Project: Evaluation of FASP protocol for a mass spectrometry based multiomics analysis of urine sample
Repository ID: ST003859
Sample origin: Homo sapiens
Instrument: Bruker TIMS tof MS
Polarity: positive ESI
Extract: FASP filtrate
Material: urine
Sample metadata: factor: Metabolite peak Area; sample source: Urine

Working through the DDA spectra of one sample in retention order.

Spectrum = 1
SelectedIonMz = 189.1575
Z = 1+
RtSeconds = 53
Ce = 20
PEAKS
#1 moz 40.0254 | ab 62
#2 moz 41.0372 | ab 176 | annotation C3H5+
#3 moz 43.0537 | ab 70 | annotation C3H7+
#4 moz 44.0484 | ab 217 | annotation C2H6N+
#5 moz 45.0575 | ab 74
#6 moz 56.0489 | ab 332 | annotation C3H6N+
#7 moz 56.0579 | ab 85
#8 moz 57.0544 | ab 80
#9 moz 60.0801 | ab 999 | annotation C3H10N+
#10 moz 67.0541 | ab 238 | annotation C5H7+
#11 moz 68.0576 | ab 73
#12 moz 68.9816 | ab 159
#13 moz 69.0704 | ab 70 | annotation C5H9+
#14 moz 74.9292 | ab 76
#15 moz 84.0797 | ab 777 | annotation C5H10N+
#16 moz 84.9577 | ab 62
#17 moz 130.0845 | ab 166 | annotation C6H12NO2+
#18 moz 189.1570 | ab 169 | annotation C9H21N2O2+ precursor
Annotation: The ion is C9H21N2O2+. Class: Carboxylic acids and derivatives. Confidence 1.00.

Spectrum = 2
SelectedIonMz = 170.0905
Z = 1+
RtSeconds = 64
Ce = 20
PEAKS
#1 moz 54.0330 | ab 551 | annotation C3H4N+
#2 moz 59.9357 | ab 103
#3 moz 66.0335 | ab 574 | annotation C4H4N+
#4 moz 81.0436 | ab 999 | annotation C4H5N2+
#5 moz 83.0605 | ab 517 | annotation C4H7N2+
#6 moz 88.9220 | ab 103
#7 moz 124.0843 | ab 505
#8 moz 125.0826 | ab 368
#9 moz 155.1101 | ab 103
Annotation: Ion C7H12N3O2+, likely [M+H]+ of C7H11N3O2; structure open. Confidence 0.98.
Chance of each structure for C7H11N3O2 [M+H]+: 1-Methyl-L-histidine, Cn1cnc(CC(N)C(=O)O)c1, p=34%; 4-[(2R)-2-aminopropyl]imidazole-1-carboxylic acid, CC(N)Cc1cn(C(=O)O)cn1, p=5%; 3-methylhistidine, Cn1cncc1CC(N)C(=O)O, p=3%; other, p=58%

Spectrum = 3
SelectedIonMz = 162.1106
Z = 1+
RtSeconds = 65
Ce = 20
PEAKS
#1 moz 41.0398 | ab 93 | annotation C3H5+
#2 moz 42.0346 | ab 75 | annotation C2H4N+
#3 moz 43.0171 | ab 999 | annotation C2H3O+
#4 moz 44.0493 | ab 299 | annotation C2H6N+
#5 moz 45.0568 | ab 320
#6 moz 57.0329 | ab 243 | annotation C3H5O+
#7 moz 58.0640 | ab 161 | annotation C3H8N+
#8 moz 59.0721 | ab 182
#9 moz 60.0803 | ab 931 | annotation C3H10N+
#10 moz 61.0776 | ab 117
#11 moz 85.0281 | ab 334 | annotation C4H5O2+
#12 moz 89.9057 | ab 16
#13 moz 122.0014 | ab 16
#14 moz 141.8788 | ab 16
#15 moz 151.0692 | ab 16
#16 moz 162.1112 | ab 59 | annotation C7H16NO3+ precursor
Annotation: The ion is C7H16NO3+. Confidence 1.00.

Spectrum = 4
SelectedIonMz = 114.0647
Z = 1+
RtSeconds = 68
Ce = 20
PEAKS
#1 moz 42.0336 | ab 14
#2 moz 43.0287 | ab 109
#3 moz 44.0490 | ab 999 | annotation C2H6N+
#4 moz 45.0528 | ab 11
#5 moz 114.0651 | ab 20 | annotation C4H8N3O+ precursor
Annotation: The ion is C4H8N3O+. May be an in-source fragment. Confidence 1.00.

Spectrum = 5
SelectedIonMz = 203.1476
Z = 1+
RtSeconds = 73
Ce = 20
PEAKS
#1 moz 42.0332 | ab 33
#2 moz 44.0490 | ab 94 | annotation C2H6N+
#3 moz 46.0647 | ab 999 | annotation C2H8N+
#4 moz 56.0354 | ab 44
#5 moz 56.0486 | ab 18
#6 moz 57.0447 | ab 37
#7 moz 68.0485 | ab 18
#8 moz 70.0645 | ab 801 | annotation C4H8N+
#9 moz 71.0594 | ab 203 | annotation C3H7N2+
#10 moz 72.0797 | ab 57 | annotation C4H10N+
#11 moz 74.0232 | ab 16
#12 moz 88.0865 | ab 37
#13 moz 115.0851 | ab 13
#14 moz 116.0698 | ab 43 | annotation C5H10NO2+
#15 moz 158.0921 | ab 12
#16 moz 158.1274 | ab 120 | annotation C7H16N3O+
#17 moz 172.1056 | ab 26
#18 moz 203.1471 | ab 51 | annotation C8H19N4O2+ precursor
Annotation: Ion C8H19N4O2+, likely [M+H]+ of C8H18N4O2; structure open. Class: Carboxylic acids and derivatives. Confidence 0.95.
Chance of each structure for C8H18N4O2 [M+H]+: CN(C)NC=NC(CCCN)C(=O)O, p=7%; N,N-dimethylarginine, [H]N=C(NCCCC(N)C(=O)O)N(C)C, p=5%; other, p=88%

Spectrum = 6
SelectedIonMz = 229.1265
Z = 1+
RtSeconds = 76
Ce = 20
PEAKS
#1 moz 41.0396 | ab 20
#2 moz 42.0328 | ab 17
#3 moz 43.0286 | ab 33
#4 moz 44.0489 | ab 430 | annotation C2H6N+
#5 moz 45.0528 | ab 34
#6 moz 70.0644 | ab 999 | annotation C4H8N+
#7 moz 71.0478 | ab 31
#8 moz 72.0797 | ab 32
#9 moz 86.0704 | ab 20
#10 moz 114.0645 | ab 62 | annotation C4H8N3O+
#11 moz 115.0602 | ab 21
#12 moz 115.0685 | ab 35
#13 moz 116.0686 | ab 86
#14 moz 136.9292 | ab 26
#15 moz 166.0947 | ab 67 | annotation C8H12N3O+
#16 moz 184.1056 | ab 31
#17 moz 212.1001 | ab 19
#18 moz 229.1258 | ab 33 | annotation C9H17N4O3+ precursor
Annotation: Ion C9H17N4O3+, likely [M+H]+ of C9H16N4O3; structure open. Class: Carboxylic acids and derivatives. Confidence 0.98.
Chance of each structure for C9H16N4O3 [M+H]+: CC1NC(=NCCCC(N)C(=O)O)N=C1O, p=23%; CN1CC(=O)NC1=NCCCC(N)C(=O)O (in silico), p=5%; CC1N=C(NC(CCCN)C(=O)O)NC1=O, p=4%; other, p=68%

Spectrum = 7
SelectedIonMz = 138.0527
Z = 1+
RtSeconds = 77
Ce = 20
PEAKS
#1 moz 41.0378 | ab 83 | annotation C3H5+
#2 moz 42.0334 | ab 215 | annotation C2H4N+
#3 moz 50.0149 | ab 120
#4 moz 51.0222 | ab 122 | annotation C4H3+
#5 moz 52.0292 | ab 245
#6 moz 52.0470 | ab 63
#7 moz 53.0381 | ab 256 | annotation C4H5+
#8 moz 65.0385 | ab 204 | annotation C5H5+
#9 moz 66.0452 | ab 93
#10 moz 67.0536 | ab 111 | annotation C5H7+
#11 moz 78.9586 | ab 57
#12 moz 79.0369 | ab 64
#13 moz 92.0484 | ab 216 | annotation C6H6N+
#14 moz 94.0629 | ab 70 | annotation C6H8N+
#15 moz 96.0414 | ab 112
#16 moz 96.9695 | ab 70
#17 moz 110.0591 | ab 151 | annotation C6H8NO+
#18 moz 138.0526 | ab 999 | annotation C7H8NO2+ precursor
Annotation: The ion is C7H8NO2+. Confidence 1.00.

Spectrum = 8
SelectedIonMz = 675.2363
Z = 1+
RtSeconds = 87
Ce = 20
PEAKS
#1 moz 41.0379 | ab 205 | annotation C3H5+
#2 moz 121.0261 | ab 325 | annotation C7H5O2+
#3 moz 126.0525 | ab 300 | annotation C6H8NO2+
#4 moz 138.0530 | ab 974 | annotation C7H8NO2+
#5 moz 168.0647 | ab 334 | annotation C8H10NO3+
#6 moz 185.0383 | ab 176
#7 moz 186.0733 | ab 425 | annotation C8H12NO4+
#8 moz 204.0840 | ab 967 | annotation C8H14NO5+
#9 moz 206.0887 | ab 180
#10 moz 222.0951 | ab 999 | annotation C8H16NO6+
#11 moz 232.0798 | ab 205 | annotation C9H14NO6+
#12 moz 274.0881 | ab 971
#13 moz 292.0982 | ab 596
#14 moz 351.0265 | ab 221
#15 moz 366.1360 | ab 463
#16 moz 384.1448 | ab 923 | annotation C14H26NO11+
#17 moz 657.2269 | ab 224 | annotation C25H41N2O18+
#18 moz 675.2275 | ab 183
Annotation: [M+H]+ of C25H42N2O19: 6'-SLN, CC(=O)NC1C(O)OC(CO)C(OC2OC(COC3(C(=O)O)CC(O)C(NC(C)=O)C(C(O)C(O)CO)O3)C(O)C(O)C2O)C1O, or an isomer much like it. Class: Organooxygen compounds. Confidence 0.99.
Chance of each structure for C25H42N2O19 [M+H]+: 6'-SLN, CC(=O)NC1C(O)OC(CO)C(OC2OC(COC3(C(=O)O)CC(O)C(NC(C)=O)C(C(O)C(O)CO)O3)C(O)C(O)C2O)C1O, p=10%; Adgggg, CC(=O)NC1C(O)CC(OC2C(O)C(CO)OC(OC3C(O)C(CO)OC(O)C3NC(C)=O)C2O)(C(=O)O)OC1C(O)C(O)CO, p=7%; CC(=O)NC1C(O)OC(COC2OC(COC3(C(=O)O)CC(O)C(NC(C)=O)C(C(O)C(O)CO)O3)C(O)C(O)C2O)C(O)C1O, p=6%; 3'-SLN, CC(=O)NC1C(O)OC(CO)C(OC2OC(CO)C(O)C(OC3(C(=O)O)CC(O)C(NC(C)=O)C(C(O)C(O)CO)O3)C2O)C1O, p=5%; CC(=O)NC1C(O)OC(COC2(C(=O)O)CC(O)C(NC(C)=O)C(C(O)C(O)CO)O2)C(OC2OC(CO)C(O)C(O)C2O)C1O, p=4%; other, p=68%

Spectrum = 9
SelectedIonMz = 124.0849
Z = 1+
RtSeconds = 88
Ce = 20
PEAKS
#1 moz 44.0496 | ab 167 | annotation C2H6N+
#2 moz 44.9794 | ab 70
#3 moz 48.9995 | ab 18
#4 moz 53.0391 | ab 58 | annotation C4H5+
#5 moz 53.9970 | ab 99
#6 moz 54.0335 | ab 115 | annotation C3H4N+
#7 moz 55.0447 | ab 74
#8 moz 56.0490 | ab 999 | annotation C3H6N+
#9 moz 66.0333 | ab 70 | annotation C4H4N+
#10 moz 67.0421 | ab 45
#11 moz 68.0498 | ab 160 | annotation C4H6N+
#12 moz 69.0443 | ab 115 | annotation C3H5N2+
#13 moz 81.0435 | ab 76 | annotation C4H5N2+
#14 moz 83.0582 | ab 55 | annotation C4H7N2+
#15 moz 97.0763 | ab 68 | annotation C5H9N2+
#16 moz 124.0856 | ab 171 | annotation C6H10N3+ precursor
Annotation: Ion C6H10N3+, likely [M+H]+ of C6H9N3; structure open. Confidence 0.91.

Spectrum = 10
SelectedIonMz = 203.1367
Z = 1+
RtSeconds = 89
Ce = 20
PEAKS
#1 moz 41.0384 | ab 148 | annotation C3H5+
#2 moz 42.0335 | ab 452 | annotation C2H4N+
#3 moz 43.0174 | ab 511 | annotation C2H3O+
#4 moz 44.0488 | ab 223 | annotation C2H6N+
#5 moz 46.0645 | ab 164 | annotation C2H8N+
#6 moz 55.0543 | ab 84 | annotation C4H7+
#7 moz 56.0489 | ab 403 | annotation C3H6N+
#8 moz 60.0427 | ab 152 | annotation C2H6NO+
#9 moz 67.0531 | ab 276 | annotation C5H7+
#10 moz 70.0282 | ab 170 | annotation C3H4NO+
#11 moz 70.0644 | ab 484 | annotation C4H8N+
#12 moz 71.0595 | ab 106 | annotation C3H7N2+
#13 moz 84.0795 | ab 999 | annotation C5H10N+
#14 moz 98.0953 | ab 402 | annotation C6H12N+
#15 moz 130.0854 | ab 219 | annotation C6H12NO2+
#16 moz 143.1155 | ab 363 | annotation C7H15N2O+
#17 moz 161.1258 | ab 344 | annotation C7H17N2O2+
#18 moz 203.1361 | ab 172 | annotation C9H19N2O3+ precursor
Annotation: Ion C9H19N2O3+, likely [M+H]+ of C9H18N2O3; structure open. Confidence 0.98.
Chance of each structure for C9H18N2O3 [M+H]+: N2-acetyl,N6-methyllysine, CNCCCCC(NC(C)=O)C(=O)O, p=21%; other, p=79%

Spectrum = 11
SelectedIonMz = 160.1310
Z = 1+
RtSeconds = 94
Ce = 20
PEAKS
#1 moz 40.0254 | ab 15
#2 moz 41.0379 | ab 12
#3 moz 42.0333 | ab 39
#4 moz 43.0175 | ab 147 | annotation C2H3O+
#5 moz 44.0489 | ab 189 | annotation C2H6N+
#6 moz 45.0336 | ab 24
#7 moz 45.0565 | ab 60
#8 moz 53.0383 | ab 12
#9 moz 55.0537 | ab 999 | annotation C4H7+
#10 moz 56.0573 | ab 30
#11 moz 58.0648 | ab 70 | annotation C3H8N+
#12 moz 59.0486 | ab 207 | annotation C3H7O+
#13 moz 60.0803 | ab 559 | annotation C3H10N+
#14 moz 83.0487 | ab 47 | annotation C5H7O+
#15 moz 84.0793 | ab 53 | annotation C5H10N+
#16 moz 101.0579 | ab 55 | annotation C5H9O2+
#17 moz 113.0689 | ab 14
#18 moz 160.1308 | ab 67 | annotation C8H18NO2+ precursor
Annotation: Ion formula probably C8H18NO2+. Confidence 0.76.

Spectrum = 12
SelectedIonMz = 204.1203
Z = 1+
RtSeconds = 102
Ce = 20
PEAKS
#1 moz 41.0382 | ab 33
#2 moz 43.0176 | ab 385 | annotation C2H3O+
#3 moz 44.0488 | ab 103 | annotation C2H6N+
#4 moz 45.0567 | ab 48
#5 moz 56.0489 | ab 29
#6 moz 57.0330 | ab 99 | annotation C3H5O+
#7 moz 58.0648 | ab 90 | annotation C3H8N+
#8 moz 60.0438 | ab 41 | annotation C2H6NO+
#9 moz 60.0800 | ab 532 | annotation C3H10N+
#10 moz 61.0838 | ab 31
#11 moz 72.0433 | ab 34
#12 moz 84.0801 | ab 76 | annotation C5H10N+
#13 moz 85.0275 | ab 999 | annotation C4H5O2+
#14 moz 86.0313 | ab 49
#15 moz 130.0850 | ab 41 | annotation C6H12NO2+
#16 moz 143.1171 | ab 49
#17 moz 144.1008 | ab 31
#18 moz 204.1214 | ab 55 | annotation C9H18NO4+ precursor
Annotation: The ion is C9H18NO4+. Confidence 1.00.

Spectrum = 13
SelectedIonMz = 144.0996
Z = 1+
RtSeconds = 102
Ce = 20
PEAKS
#1 moz 41.0397 | ab 217 | annotation C3H5+
#2 moz 42.0318 | ab 194 | annotation C2H4N+
#3 moz 43.0166 | ab 157 | annotation C2H3O+
#4 moz 44.0493 | ab 379 | annotation C2H6N+
#5 moz 53.0377 | ab 328 | annotation C4H5+
#6 moz 56.0488 | ab 458 | annotation C3H6N+
#7 moz 56.9631 | ab 42
#8 moz 57.0358 | ab 287
#9 moz 59.0718 | ab 296
#10 moz 60.0550 | ab 213
#11 moz 63.0013 | ab 42
#12 moz 68.0486 | ab 222 | annotation C4H6N+
#13 moz 70.0645 | ab 842 | annotation C4H8N+
#14 moz 84.0793 | ab 661 | annotation C5H10N+
#15 moz 85.0276 | ab 176 | annotation C4H5O2+
#16 moz 98.0957 | ab 999 | annotation C6H12N+
#17 moz 119.0337 | ab 42
#18 moz 144.1022 | ab 134 | annotation C7H14NO2+ precursor
Annotation: The ion is C7H14NO2+. Confidence 0.94.

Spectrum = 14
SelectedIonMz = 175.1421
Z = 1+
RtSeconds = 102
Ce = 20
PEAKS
#1 moz 41.0377 | ab 110 | annotation C3H5+
#2 moz 43.0165 | ab 128 | annotation C2H3O+
#3 moz 43.0420 | ab 89
#4 moz 46.0649 | ab 271 | annotation C2H8N+
#5 moz 56.0487 | ab 189 | annotation C3H6N+
#6 moz 56.9645 | ab 75
#7 moz 58.0639 | ab 191 | annotation C3H8N+
#8 moz 60.0539 | ab 149
#9 moz 67.0526 | ab 58 | annotation C5H7+
#10 moz 69.0338 | ab 84 | annotation C4H5O+
#11 moz 69.0549 | ab 138
#12 moz 70.0649 | ab 530 | annotation C4H8N+
#13 moz 70.8934 | ab 44
#14 moz 83.0118 | ab 103 | annotation C4H3O2+
#15 moz 84.0795 | ab 999 | annotation C5H10N+
#16 moz 116.0668 | ab 131
#17 moz 148.1089 | ab 152
#18 moz 158.1173 | ab 82 | annotation C8H16NO2+
Annotation: The ion is C8H19N2O2+. May be an in-source fragment. Confidence 0.92.

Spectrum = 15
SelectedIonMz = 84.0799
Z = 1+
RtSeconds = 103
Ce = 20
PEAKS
#1 moz 40.0263 | ab 20
#2 moz 42.0333 | ab 142 | annotation C2H4N+
#3 moz 44.0482 | ab 75 | annotation C2H6N+
#4 moz 44.9985 | ab 57
#5 moz 45.0515 | ab 22
#6 moz 53.0007 | ab 36
#7 moz 54.0323 | ab 37
#8 moz 55.0532 | ab 165 | annotation C4H7+
#9 moz 55.0608 | ab 24
#10 moz 56.0489 | ab 999 | annotation C3H6N+
#11 moz 57.0332 | ab 38
#12 moz 57.0529 | ab 42
#13 moz 58.0356 | ab 18
#14 moz 65.0382 | ab 22
#15 moz 67.0537 | ab 156 | annotation C5H7+
#16 moz 69.0564 | ab 75
#17 moz 82.0652 | ab 24
#18 moz 84.0794 | ab 238 | annotation C5H10N+ precursor
Annotation: The ion is C5H10N+. May be an in-source fragment. Confidence 1.00. May be an in-source fragment of 13.

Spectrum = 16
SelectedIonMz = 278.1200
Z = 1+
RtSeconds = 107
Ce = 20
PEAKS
#1 moz 41.0379 | ab 353 | annotation C3H5+
#2 moz 43.0171 | ab 242 | annotation C2H3O+
#3 moz 44.0138 | ab 77 | annotation CH2NO+
#4 moz 55.0541 | ab 104 | annotation C4H7+
#5 moz 56.0488 | ab 179 | annotation C3H6N+
#6 moz 57.0325 | ab 204 | annotation C3H5O+
#7 moz 57.0693 | ab 298 | annotation C4H9+
#8 moz 67.0538 | ab 286 | annotation C5H7+
#9 moz 85.0642 | ab 438 | annotation C5H9O+
#10 moz 114.0632 | ab 131
#11 moz 130.0476 | ab 287 | annotation C5H8NO3+
#12 moz 148.0918 | ab 77
#13 moz 168.0992 | ab 154 | annotation C9H14NO2+
#14 moz 186.1107 | ab 204 | annotation C9H16NO3+
#15 moz 214.1043 | ab 404 | annotation C10H16NO4+
#16 moz 215.1064 | ab 157
#17 moz 232.1153 | ab 888 | annotation C10H18NO5+
#18 moz 278.1201 | ab 999 | annotation C11H20NO7+ precursor
Annotation: Ion C11H20NO7+, likely [M+H]+ of C11H19NO7; structure open. Confidence 0.96.

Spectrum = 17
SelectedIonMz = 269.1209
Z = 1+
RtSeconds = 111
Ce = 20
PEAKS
#1 moz 42.0328 | ab 22
#2 moz 55.0172 | ab 62 | annotation C3H3O+
#3 moz 72.0435 | ab 189 | annotation C3H6NO+
#4 moz 83.0597 | ab 73 | annotation C4H7N2+ (*Cc1cnc[nH]1)
#5 moz 84.0807 | ab 19
#6 moz 93.0523 | ab 19
#7 moz 95.0623 | ab 21
#8 moz 105.0300 | ab 27
#9 moz 110.0698 | ab 999 | annotation C5H8N3+ histidine immonium
#10 moz 111.0740 | ab 76
#11 moz 114.0532 | ab 91 | annotation C5H8NO2+ (*C(=O)CCNC(C)=O)
#12 moz 156.0752 | ab 912 | annotation C6H10N3O2+ (*NC(Cc1cnc[nH]1)C(=O)O)
#13 moz 157.0792 | ab 77
#14 moz 164.0805 | ab 80 | annotation C8H10N3O+
#15 moz 210.0839 | ab 40 | annotation C9H12N3O3+ (*CCC(=O)NC(Cc1cnc[nH]1)C(=O)O)
#16 moz 223.1177 | ab 52 | annotation C10H15N4O2+
#17 moz 224.1195 | ab 31
#18 moz 269.1210 | ab 141 | annotation C11H17N4O4+ precursor
Annotation: N-Acetyl-L-carnosine, CC(=O)NCCC(=O)NC(Cc1cnc[nH]1)C(=O)O; C11H16N4O4, [M+H]+. No standard was run. Confidence 0.90.
Chance of each structure for C11H16N4O4 [M+H]+: N-Acetyl-L-carnosine, CC(=O)NCCC(=O)NC(Cc1cnc[nH]1)C(=O)O, p=90%; other, p=10%

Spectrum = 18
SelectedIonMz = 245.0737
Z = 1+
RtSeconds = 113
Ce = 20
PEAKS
#1 moz 41.0384 | ab 263 | annotation C3H5+
#2 moz 43.0175 | ab 466 | annotation C2H3O+
#3 moz 44.0488 | ab 273 | annotation C2H6N+
#4 moz 54.0328 | ab 722 | annotation C3H4N+
#5 moz 55.0174 | ab 999 | annotation C3H3O+
#6 moz 56.0492 | ab 275 | annotation C3H6N+
#7 moz 57.0323 | ab 191 | annotation C3H5O+
#8 moz 65.0375 | ab 367 | annotation C5H5+
#9 moz 68.0481 | ab 402 | annotation C4H6N+
#10 moz 82.0285 | ab 276 | annotation C4H4NO+
#11 moz 120.0424 | ab 255 | annotation C7H6NO+
#12 moz 125.0330 | ab 951 | annotation C5H5N2O2+
#13 moz 148.0371 | ab 367 | annotation C8H6NO2+
#14 moz 155.0432 | ab 697 | annotation C6H7N2O3+
#15 moz 163.0479 | ab 742 | annotation C8H7N2O2+
#16 moz 167.0436 | ab 391 | annotation C7H7N2O3+
#17 moz 191.0429 | ab 968 | annotation C9H7N2O3+
#18 moz 209.0531 | ab 412 | annotation C9H9N2O4+
Annotation: Ion C9H13N2O6+, likely [M+H]+ of C9H12N2O6; structure open. Confidence 1.00.
Chance of each structure for C9H12N2O6 [M+H]+: Pseudouridine, O=c1[nH]cc(C2OC(CO)C(O)C2O)c(=O)[nH]1, p=35%; 5-(3,4,5-trihydroxyoxan-2-yl)-1H-pyrimidine-2,4-dione, O=c1[nH]cc(C2OCC(O)C(O)C2O)c(=O)[nH]1, p=7%; O=C1C=NC(C2OC(CO)C(O)C2O)C(=O)N1, p=5%; O=C1N=NC=C1C1OC(CO)C(O)C(O)C1O, p=4%; O=c1cc(C2OC(CO)C(O)C2O)[nH]c(=O)[nH]1, p=3%; other, p=46%

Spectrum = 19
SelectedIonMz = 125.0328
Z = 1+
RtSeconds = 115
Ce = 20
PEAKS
#1 moz 42.0338 | ab 511 | annotation C2H4N+
#2 moz 43.0379 | ab 140
#3 moz 44.0128 | ab 184 | annotation CH2NO+
#4 moz 51.0226 | ab 174 | annotation C4H3+
#5 moz 53.0118 | ab 117 | annotation C2HN2+
#6 moz 54.0333 | ab 999 | annotation C3H4N+
#7 moz 55.0175 | ab 976 | annotation C3H3O+
#8 moz 55.0284 | ab 230 | annotation C2H3N2+
#9 moz 55.0404 | ab 114
#10 moz 55.0540 | ab 107
#11 moz 56.0199 | ab 187
#12 moz 56.0592 | ab 254
#13 moz 68.0500 | ab 164
#14 moz 74.9741 | ab 30
#15 moz 98.0597 | ab 291
Annotation: The ion is C5H5N2O2+. Confidence 0.99.

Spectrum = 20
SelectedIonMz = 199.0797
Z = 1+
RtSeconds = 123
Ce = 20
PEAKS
#1 moz 41.0380 | ab 211 | annotation C3H5+
#2 moz 42.0334 | ab 216 | annotation C2H4N+
#3 moz 43.0174 | ab 286 | annotation C2H3O+
#4 moz 45.0445 | ab 110
#5 moz 46.0283 | ab 106 | annotation CH4NO+
#6 moz 53.0150 | ab 106 | annotation C2HN2+
#7 moz 55.0292 | ab 123 | annotation C2H3N2+
#8 moz 56.0485 | ab 330 | annotation C3H6N+
#9 moz 60.0470 | ab 126
#10 moz 60.0800 | ab 136
#11 moz 69.0431 | ab 232 | annotation C3H5N2+
#12 moz 84.0537 | ab 118 | annotation C3H6N3+
#13 moz 124.0494 | ab 229 | annotation C5H6N3O+
#14 moz 138.0639 | ab 231 | annotation C6H8N3O+
#15 moz 139.0644 | ab 130
#16 moz 157.0704 | ab 581 | annotation C5H9N4O2+
#17 moz 181.0696 | ab 999 | annotation C7H9N4O2+
#18 moz 182.0740 | ab 147
Annotation: The ion is C7H11N4O3+. Another ion of the same compound would help confirm this. Confidence 0.91.

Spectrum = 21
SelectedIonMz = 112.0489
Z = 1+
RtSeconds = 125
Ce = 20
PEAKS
#1 moz 40.0180 | ab 556 | annotation C2H2N+
#2 moz 42.0334 | ab 999 | annotation C2H4N+
#3 moz 43.0280 | ab 282
#4 moz 52.0174 | ab 774 | annotation C3H2N+
#5 moz 54.0063 | ab 660
#6 moz 58.9944 | ab 677
#7 moz 68.0126 | ab 419 | annotation C3H2NO+
#8 moz 69.0405 | ab 379
#9 moz 85.9767 | ab 72
#10 moz 95.0197 | ab 306
Annotation: Ion C4H6N3O+, likely [M+H]+ of C4H5N3O; structure open. Confidence 0.95.
Chance of each structure for C4H5N3O [M+H]+: Cytosine, N=c1ccnc(O)[nH]1, p=14%; Isocytosine, Nc1nc(=O)cc[nH]1, p=6%; other, p=80%

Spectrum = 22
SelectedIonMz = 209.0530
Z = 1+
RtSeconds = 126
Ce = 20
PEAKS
#1 moz 42.0359 | ab 183
#2 moz 43.0179 | ab 426 | annotation C2H3O+
#3 moz 51.0222 | ab 296 | annotation C4H3+
#4 moz 53.0383 | ab 158 | annotation C4H5+
#5 moz 54.0331 | ab 538 | annotation C3H4N+
#6 moz 55.0174 | ab 999 | annotation C3H3O+
#7 moz 65.0385 | ab 245 | annotation C5H5+
#8 moz 67.0409 | ab 165
#9 moz 68.0486 | ab 200 | annotation C4H6N+
#10 moz 70.0282 | ab 208 | annotation C3H4NO+
#11 moz 82.0281 | ab 335 | annotation C4H4NO+
#12 moz 125.0335 | ab 405 | annotation C5H5N2O2+
#13 moz 147.0541 | ab 215 | annotation C8H7N2O+
#14 moz 163.0485 | ab 573 | annotation C8H7N2O2+
#15 moz 167.0430 | ab 529 | annotation C7H7N2O3+
#16 moz 190.0851 | ab 158
#17 moz 191.0437 | ab 573 | annotation C9H7N2O3+
#18 moz 209.0550 | ab 160 | annotation C9H9N2O4+ precursor
Annotation: Ion formula probably C9H9N2O4+. Confidence 0.52.

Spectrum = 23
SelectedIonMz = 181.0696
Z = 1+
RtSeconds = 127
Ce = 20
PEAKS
#1 moz 40.0182 | ab 55 | annotation C2H2N+
#2 moz 42.0338 | ab 656 | annotation C2H4N+
#3 moz 43.0285 | ab 123
#4 moz 44.0124 | ab 72 | annotation CH2NO+
#5 moz 52.0179 | ab 70 | annotation C3H2N+
#6 moz 53.0374 | ab 88 | annotation C4H5+
#7 moz 54.0334 | ab 137 | annotation C3H4N+
#8 moz 55.0283 | ab 429 | annotation C2H3N2+
#9 moz 56.0490 | ab 325 | annotation C3H6N+
#10 moz 57.0442 | ab 94 | annotation C2H5N2+
#11 moz 58.0277 | ab 91 | annotation C2H4NO+
#12 moz 65.0433 | ab 56
#13 moz 69.0439 | ab 340 | annotation C3H5N2+
#14 moz 96.0548 | ab 88 | annotation C4H6N3+
#15 moz 124.0495 | ab 671 | annotation C5H6N3O+
#16 moz 138.0650 | ab 225 | annotation C6H8N3O+
#17 moz 150.0275 | ab 60 | annotation C6H4N3O2+
#18 moz 181.0704 | ab 999 | annotation C7H9N4O2+ precursor
Annotation: Ion C7H9N4O2+, likely [M+H]+ of C7H8N4O2; structure open. Confidence 0.97.
Chance of each structure for C7H8N4O2 [M+H]+: 1,8-dimethyl-3,7-dihydropurine-2,6-dione, Cc1nc2[nH]c(=O)n(C)c(=O)c2[nH]1, p=16%; 3,6-dimethyl-7,9-dihydropurine-2,8-dione, Cc1nc(=O)n(C)c2[nH]c(=O)[nH]c12, p=13%; Paraxanthine, Cn1c(O)nc2ncn(C)c2c1=O, p=12%; 1,7-dimethyl-9H-purine-6,8-dione, Cn1cnc2[nH]c(=O)n(C)c2c1=O, p=6%; other, p=53%

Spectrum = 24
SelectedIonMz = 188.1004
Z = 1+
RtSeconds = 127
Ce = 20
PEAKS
#1 moz 41.0383 | ab 231 | annotation C3H5+
#2 moz 42.0328 | ab 117 | annotation C2H4N+
#3 moz 43.0171 | ab 413 | annotation C2H3O+
#4 moz 43.0283 | ab 846
#5 moz 44.0494 | ab 163 | annotation C2H6N+
#6 moz 45.0521 | ab 88
#7 moz 51.0225 | ab 90 | annotation C4H3+
#8 moz 53.0036 | ab 88 | annotation C3HO+
#9 moz 55.0537 | ab 219 | annotation C4H7+
#10 moz 56.0486 | ab 438 | annotation C3H6N+
#11 moz 57.0330 | ab 270 | annotation C3H5O+
#12 moz 57.0691 | ab 999 | annotation C4H9+
#13 moz 60.0544 | ab 595
#14 moz 67.0537 | ab 537 | annotation C5H7+
#15 moz 84.0426 | ab 122 | annotation C4H6NO+
#16 moz 84.0799 | ab 603 | annotation C5H10N+
#17 moz 129.0690 | ab 105
#18 moz 188.0977 | ab 109
Annotation: Ion C7H14N3O3+, likely [M+H]+ of C7H13N3O3; structure open. Confidence 0.94.
Chance of each structure for C7H13N3O3 [M+H]+: 6-(diaminomethylideneamino)-2-oxohexanoic acid, NC(N)=NCCCCC(=O)C(=O)O, p=22%; 5-guanidino-3-methyl-2-oxopentanoic acid, CC(CCNC(=N)N)C(=O)C(=O)O, p=14%; other, p=64%

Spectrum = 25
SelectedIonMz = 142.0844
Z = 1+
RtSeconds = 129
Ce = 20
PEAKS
#1 moz 41.0421 | ab 32
#2 moz 43.0176 | ab 35
#3 moz 44.0495 | ab 42 | annotation C2H6N+
#4 moz 45.0332 | ab 218 | annotation C2H5O+
#5 moz 53.0396 | ab 33
#6 moz 54.0329 | ab 78 | annotation C3H4N+
#7 moz 55.0532 | ab 63 | annotation C4H7+
#8 moz 56.0486 | ab 99 | annotation C3H6N+
#9 moz 57.0377 | ab 33
#10 moz 67.0527 | ab 29
#11 moz 68.0495 | ab 95 | annotation C4H6N+
#12 moz 69.0572 | ab 54
#13 moz 70.0647 | ab 999 | annotation C4H8N+
#14 moz 71.0678 | ab 57
#15 moz 81.0576 | ab 29
#16 moz 84.0460 | ab 29
#17 moz 96.0785 | ab 92 | annotation C6H10N+
#18 moz 114.0135 | ab 32
Annotation: The ion is C7H12NO2+. Confidence 0.99.
Chance of each structure for C7H12NO2 [M]+: 1-ethylidenepyrrolidin-1-ium-2-carboxylic acid, CC=[N+]1CCCC1C(=O)O, p=19%; CC(C(=O)O)[N+]1=CCCC1 (in silico), p=15%; other, p=66%

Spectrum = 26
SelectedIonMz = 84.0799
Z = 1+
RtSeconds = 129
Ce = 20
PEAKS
#1 moz 41.0383 | ab 172 | annotation C3H5+
#2 moz 42.0323 | ab 188 | annotation C2H4N+
#3 moz 42.0408 | ab 68
#4 moz 53.0379 | ab 62 | annotation C4H5+
#5 moz 55.0540 | ab 135 | annotation C4H7+
#6 moz 56.0490 | ab 999 | annotation C3H6N+
#7 moz 84.0801 | ab 165 | annotation C5H10N+ precursor
Annotation: The ion is C5H10N+. May be an in-source fragment. Confidence 1.00.

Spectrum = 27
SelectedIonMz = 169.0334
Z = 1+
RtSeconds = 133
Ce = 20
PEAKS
#1 moz 43.0287 | ab 999
#2 moz 44.0132 | ab 67 | annotation CH2NO+
#3 moz 55.0171 | ab 44 | annotation C3H3O+
#4 moz 55.0298 | ab 72 | annotation C2H3N2+
#5 moz 70.0392 | ab 142
#6 moz 70.0641 | ab 40
#7 moz 78.0352 | ab 41
#8 moz 96.0171 | ab 123 | annotation C3H2N3O+
#9 moz 98.0328 | ab 110 | annotation C3H4N3O+
#10 moz 110.0776 | ab 33
#11 moz 122.0589 | ab 42
#12 moz 124.0134 | ab 82 | annotation C4H2N3O2+
#13 moz 126.0268 | ab 185
#14 moz 127.0312 | ab 37
#15 moz 141.0388 | ab 652 | annotation C4H5N4O2+
#16 moz 151.0247 | ab 55 | annotation C5H3N4O2+
#17 moz 152.0059 | ab 237
#18 moz 169.0337 | ab 455 | annotation C5H5N4O3+ precursor
Annotation: The ion is C5H5N4O3+. Confidence 1.00.

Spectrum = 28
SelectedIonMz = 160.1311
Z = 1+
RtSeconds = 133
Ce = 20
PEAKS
#1 moz 43.0170 | ab 84 | annotation C2H3O+
#2 moz 44.0490 | ab 282 | annotation C2H6N+
#3 moz 45.0337 | ab 75 | annotation C2H5O+
#4 moz 45.0571 | ab 129
#5 moz 55.0159 | ab 23
#6 moz 55.0533 | ab 72 | annotation C4H7+
#7 moz 55.0621 | ab 28
#8 moz 56.0477 | ab 32
#9 moz 57.0331 | ab 28
#10 moz 58.0643 | ab 969 | annotation C3H8N+
#11 moz 59.0484 | ab 225 | annotation C3H7O+
#12 moz 59.0723 | ab 310
#13 moz 60.0799 | ab 999 | annotation C3H10N+
#14 moz 61.0842 | ab 24
#15 moz 65.0097 | ab 37
#16 moz 68.0238 | ab 37
#17 moz 86.9882 | ab 19
#18 moz 160.1312 | ab 28 | annotation C8H18NO2+ precursor
Annotation: The ion is C8H18NO2+. Confidence 1.00.

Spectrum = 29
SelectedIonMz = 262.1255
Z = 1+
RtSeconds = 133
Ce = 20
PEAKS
#1 moz 40.0261 | ab 35
#2 moz 43.0177 | ab 60 | annotation C2H3O+
#3 moz 44.0492 | ab 103 | annotation C2H6N+
#4 moz 45.0325 | ab 29
#5 moz 45.0562 | ab 41
#6 moz 55.0172 | ab 72 | annotation C3H3O+
#7 moz 57.0323 | ab 72 | annotation C3H5O+
#8 moz 60.0802 | ab 999 | annotation C3H10N+
#9 moz 61.0832 | ab 30
#10 moz 73.0271 | ab 32
#11 moz 85.0279 | ab 779 | annotation C4H5O2+
#12 moz 103.0384 | ab 86 | annotation C4H7O3+
#13 moz 144.1004 | ab 57 | annotation C7H14NO2+
#14 moz 148.0957 | ab 29
#15 moz 185.0410 | ab 36
#16 moz 202.0961 | ab 43
#17 moz 203.0525 | ab 52 | annotation C8H11O6+
#18 moz 262.1264 | ab 490 | annotation C11H20NO6+ precursor
Annotation: [M+H]+ of CAR 4:1;O2, C11H19NO6 (rule-based lipid annotation). Only the carbons, unsaturation and extra oxygens of the chain are known.
